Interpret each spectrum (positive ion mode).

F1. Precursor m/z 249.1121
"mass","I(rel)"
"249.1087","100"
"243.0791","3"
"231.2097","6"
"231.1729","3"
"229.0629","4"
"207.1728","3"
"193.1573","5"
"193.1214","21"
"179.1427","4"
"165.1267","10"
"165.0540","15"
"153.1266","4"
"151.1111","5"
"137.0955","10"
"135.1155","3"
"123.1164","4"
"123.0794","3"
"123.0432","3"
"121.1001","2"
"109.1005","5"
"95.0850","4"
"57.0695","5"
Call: Composition C14H17O4+; not identified further. Observed at 10.5 min.
Peaks:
57.0695 C4H9+
95.0850 C7H11+
109.1005 C8H13+
121.1001 C9H13+
123.0432 C7H7O2+
123.0794 C8H11O+
135.1155 C10H15+
137.0955 C9H13O+
151.1111 C10H15O+ (C4H2O3 lost)
165.0540 C9H9O3+ (C5H8O lost)
165.1267 C11H17O+ (C3O3 lost)
193.1214 C12H17O2+ (C2O2 lost)
249.1087 C14H17O4+ precursor

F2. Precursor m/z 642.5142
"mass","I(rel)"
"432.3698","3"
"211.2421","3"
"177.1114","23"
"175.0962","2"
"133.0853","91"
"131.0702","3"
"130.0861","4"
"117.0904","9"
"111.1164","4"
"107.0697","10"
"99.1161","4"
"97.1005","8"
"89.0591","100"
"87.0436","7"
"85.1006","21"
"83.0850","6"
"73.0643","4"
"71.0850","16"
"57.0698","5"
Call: Likely formula C33H68O10 ([M+NH4]+, ion C33H72NO10+). Likely class: Organooxygen compounds. Observed at 10.9 min.
Candidates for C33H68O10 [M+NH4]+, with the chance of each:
CCCCCCCCCCCCCCCOCCOCCOCCOCCOCCOCCOCCOCCOCCO, p=0.30
not listed, p=0.70
Peaks:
57.0698 C4H9+
71.0850 C5H11+
83.0850 C6H11+
85.1006 C6H13+
87.0436 C4H7O2+
89.0591 C4H9O2+
97.1005 C7H13+
107.0697 C4H11O3+
111.1164 C8H15+
117.0904 C6H13O2+
133.0853 C6H13O3+
177.1114 C8H17O4+

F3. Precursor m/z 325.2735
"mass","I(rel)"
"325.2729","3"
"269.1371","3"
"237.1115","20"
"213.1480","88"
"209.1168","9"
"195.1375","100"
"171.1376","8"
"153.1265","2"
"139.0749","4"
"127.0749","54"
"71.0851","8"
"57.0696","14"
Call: Composition C20H37O3+; not identified further. Observed at 10.7 min.
Peaks:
57.0696 C4H9+
71.0851 C5H11+
127.0749 C7H11O2+
171.1376 C10H19O2+
195.1375 C12H19O2+
213.1480 C12H21O3+
325.2729 C20H37O3+ precursor

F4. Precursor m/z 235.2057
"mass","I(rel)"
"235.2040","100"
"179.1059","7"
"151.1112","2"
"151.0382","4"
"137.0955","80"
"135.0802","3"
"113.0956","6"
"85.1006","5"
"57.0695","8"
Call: Composition C16H27O+; not identified further. Observed at 10.5 min.
Peaks:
57.0695 C4H9+
85.1006 C6H13+
113.0956 C7H13O+
137.0955 C9H13O+ (C7H14 lost)
235.2040 C16H27O+ precursor

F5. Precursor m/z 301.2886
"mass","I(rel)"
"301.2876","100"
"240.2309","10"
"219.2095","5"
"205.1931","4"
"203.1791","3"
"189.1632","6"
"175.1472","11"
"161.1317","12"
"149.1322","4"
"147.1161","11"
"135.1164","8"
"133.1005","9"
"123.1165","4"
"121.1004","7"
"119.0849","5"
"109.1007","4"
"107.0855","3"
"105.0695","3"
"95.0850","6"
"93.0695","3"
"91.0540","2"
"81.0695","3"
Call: Composition C22H37+; not identified further. Observed at 11.5 min.
Peaks:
81.0695 C6H9+
91.0540 C7H7+
93.0695 C7H9+
95.0850 C7H11+
105.0695 C8H9+
107.0855 C8H11+
109.1007 C8H13+
119.0849 C9H11+
121.1004 C9H13+
123.1165 C9H15+
133.1005 C10H13+
135.1164 C10H15+
147.1161 C11H15+
149.1322 C11H17+
161.1317 C12H17+
175.1472 C13H19+
189.1632 C14H21+
203.1791 C15H23+ (C7H14 lost)
219.2095 C16H27+ (C6H10 lost)
301.2876 C22H37+ precursor

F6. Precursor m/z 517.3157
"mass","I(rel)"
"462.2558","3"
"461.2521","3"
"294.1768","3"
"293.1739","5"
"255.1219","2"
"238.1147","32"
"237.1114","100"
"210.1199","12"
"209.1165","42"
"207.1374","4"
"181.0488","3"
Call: Composition C30H45O7+; not identified further. Observed at 10.5 min.
Peaks:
207.1374 C13H19O2+
209.1165 C12H17O3+
237.1114 C13H17O4+
293.1739 C17H25O4+

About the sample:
Source given for the study: environmental samples
Mass spectrometer: LTQ Orbitrap Elite
This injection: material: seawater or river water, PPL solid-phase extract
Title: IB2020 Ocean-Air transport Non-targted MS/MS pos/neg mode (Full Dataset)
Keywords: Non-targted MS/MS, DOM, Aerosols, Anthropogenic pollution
